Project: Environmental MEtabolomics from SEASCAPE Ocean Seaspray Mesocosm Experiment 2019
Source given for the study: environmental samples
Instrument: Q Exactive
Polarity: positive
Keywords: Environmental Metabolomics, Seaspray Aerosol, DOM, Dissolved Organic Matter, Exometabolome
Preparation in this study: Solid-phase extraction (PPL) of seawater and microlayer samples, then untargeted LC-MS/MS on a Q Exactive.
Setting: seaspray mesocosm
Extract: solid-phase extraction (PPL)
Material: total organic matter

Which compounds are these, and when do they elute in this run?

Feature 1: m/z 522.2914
67.0540 (9) <C5H7+>, 69.0335 (18) <C4H5O+>, 79.0541 (15) <C6H7+>, 91.0541 (20) <C7H7+>, 93.0699 (18) <C7H9+>, 95.0853 (10) <C7H11+>, 103.0389 (12) <C4H7O3+>, 104.1070 (75) <C5H14NO+>, 105.0698 (20) <C8H9+>, 117.0702 (9) <C9H9+>, 119.0854 (19) <C9H11+>, 131.0857 (12) <C10H11+>, 132.1020 (10) <C6H14NO2+>, 155.0702 (14) <C8H11O3+>, 161.1327 (11) <C12H17+>, 192.1233 (100) <C8H18NO4+>, 248.1492 (40) <C11H22NO5+>, 331.2292 (9)
Interpretation: Ion formula probably C24H44NO11+. Estimated probability 0.76. RT 15.1 min.

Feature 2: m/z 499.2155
127.0379 (3), 135.1181 (2), 195.0631 (25) <C8H12NaO4+>, 209.0788 (65) <C9H14NaO4+>, 213.0736 (45) <C8H14NaO5+>, 223.0944 (29) <C10H16NaO4+>, 227.0892 (12) <C9H16NaO5+>, 281.1000 (10) <C12H18NaO6+>, 295.1156 (55) <C13H20NaO6+>, 299.1104 (40) <C12H20NaO7+>, 309.1313 (100) <C14H22NaO6+>, 310.1346 (4), 313.1262 (41) <C13H22NaO7+>, 385.1468 (7) <C16H26NaO9+>, 395.1680 (50) <C18H28NaO8+>, 396.1712 (2), 399.1632 (12) <C17H28NaO9+>, 499.2152 (24) <precursor>
Interpretation: Ion C22H36NaO11+, likely [M+Na]+ of C22H36O11; structure open. Estimated probability 0.99. RT 15.0 min.

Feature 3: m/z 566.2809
69.0334 (100) <C4H5O+>, 87.0440 (18) <C4H7O2+>, 101.0595 (7) <C5H9O2+>, 105.0545 (3), 118.0865 (3), 119.0705 (7) <C5H11O3+>, 121.1010 (2), 155.0703 (31) <C8H11O3+>, 166.1218 (4) <C10H16NO+>, 173.0810 (7) <C8H13O4+>, 184.0738 (3), 187.0962 (2), 205.1082 (3), 280.1901 (5) <C16H26NO3+>, 468.3571 (2), 486.3694 (3), 504.3784 (4), 548.3754 (4)
Interpretation: Ion C25H44NO13+, likely [M+NH4]+ of C25H40O13; structure open. Estimated probability 0.97. RT 15.6 min.
Structure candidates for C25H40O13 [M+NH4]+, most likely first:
- COC(=O)CC(C)OC(=O)CC(C)OC(=O)CC(C)OC(=O)CC(C)OC(=O)CC(C)OC(=O)CC(C)O (in silico), p=0.20
- other, p=0.80

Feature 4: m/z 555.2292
72.0806 (39) <C4H10N+>, 107.0491 (48) <C7H7O+>, 128.0527 (21) <C6H10NS+>, 149.0233 (32) <C8H5O3+>, 153.0660 (37) <C7H9N2O2+>, 173.0091 (40), 178.1227 (57) <C11H16NO+>, 180.1384 (100) <C11H18NO+>, 185.0381 (17), 206.1176 (61) <C12H16NO2+>, 207.0650 (17) <C11H11O4+>, 207.1126 (17) <C11H15N2O2+>, 212.1105 (43) <C11H18NOS+>, 240.1055 (25) <C12H18NO2S+>, 244.0825 (79), 278.1136 (28) <C13H16N3O4+>, 285.1087 (32), 351.1805 (17)
Interpretation: Ion formula probably C25H39N4O6S2+. Estimated probability 0.67. RT 14.5 min.
Structure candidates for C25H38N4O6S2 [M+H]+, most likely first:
- CC=C1NC(=O)C2CCSSCCC=CC(CC(=O)NC(C(C)C)C(=O)N2)OC(=O)C(C(C)C)NC1=O, p=0.08
- CC=C1NC(=O)C2CSSCCC=CC(CC(=O)NC(C(C)C)C(=O)N2)OC(=O)C(C(C)CC)NC1=O (in silico), p=0.04
- other, p=0.88

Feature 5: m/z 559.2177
69.0698 (7) <C5H9+>, 133.0286 (7) <C8H5O2+>, 149.0236 (100) <C8H5O3+>, 150.0267 (5), 175.0391 (4) <C10H7O3+>, 184.0737 (7), 193.0498 (58) <C10H9O4+>, 199.0757 (23) <C13H11O2+>, 217.0862 (26) <C13H13O3+>, 255.0866 (14) <C12H15O6+>, 261.1123 (9) <C15H17O4+>, 281.1022 (14) <C14H17O6+>, 341.0661 (35) <C18H13O7+>, 359.0764 (16) <C18H15O8+>, 385.0924 (38) <C20H17O8+>, 386.0957 (5), 429.1186 (27) <C22H21O9+>, 473.1443 (8) <C24H25O10+>
Interpretation: Precursor ion composition C29H35O11+; no structure assigned. RT 14.6 min.

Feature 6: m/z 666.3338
59.0493 (3), 69.0334 (100) <C4H5O+>, 87.0441 (13) <C4H7O2+>, 98.1204 (3), 105.0554 (3), 121.1107 (3), 150.0536 (3), 155.0706 (51) <C8H11O3+>, 159.9693 (3), 173.0824 (11), 179.1056 (3), 191.0923 (8) <C8H15O5+>, 199.1591 (3), 259.1196 (3), 275.6930 (3), 532.7922 (3), 605.6368 (3), 637.0684 (3)
Interpretation: Ion C30H52NO15+, likely [M+NH4]+ of C30H48O15; structure open. Estimated probability 0.93. RT 14.7 min.
Structure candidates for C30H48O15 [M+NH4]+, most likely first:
- CCOC(=O)CC(C)OC(=O)CC(C)OC(=O)CC(C)OC(=O)CC(C)OC(=O)CC(C)OC(=O)CC(C)OC(=O)CC(C)O (in silico), p=0.17
- other, p=0.83

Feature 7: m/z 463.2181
59.0489 (3), 69.0335 (100) <C4H5O+>, 81.0701 (4), 87.0441 (26) <C4H7O2+>, 101.0600 (15) <C5H9O2+>, 105.0548 (4) <C4H9O3+>, 119.0702 (13) <C5H11O3+>, 125.0601 (2), 131.0851 (2), 152.0565 (4), 155.0706 (16) <C8H11O3+>, 171.1170 (3), 173.0812 (3), 187.1118 (2), 229.1821 (2), 450.1786 (2)
Interpretation: The ion is C21H35O11+. Estimated probability 0.99. RT 15.5 min.

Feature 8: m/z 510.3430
60.0808 (2), 73.0285 (2), 86.0965 (4), 104.1071 (100) <C5H14NO+>, 132.1022 (32) <C6H14NO2+>, 178.1080 (9) <C7H16NO4+>, 252.1454 (2), 412.2234 (1), 510.3439 (17) <precursor>
Interpretation: The ion is C28H48NO7+. Estimated probability 0.91. RT 15.2 min.
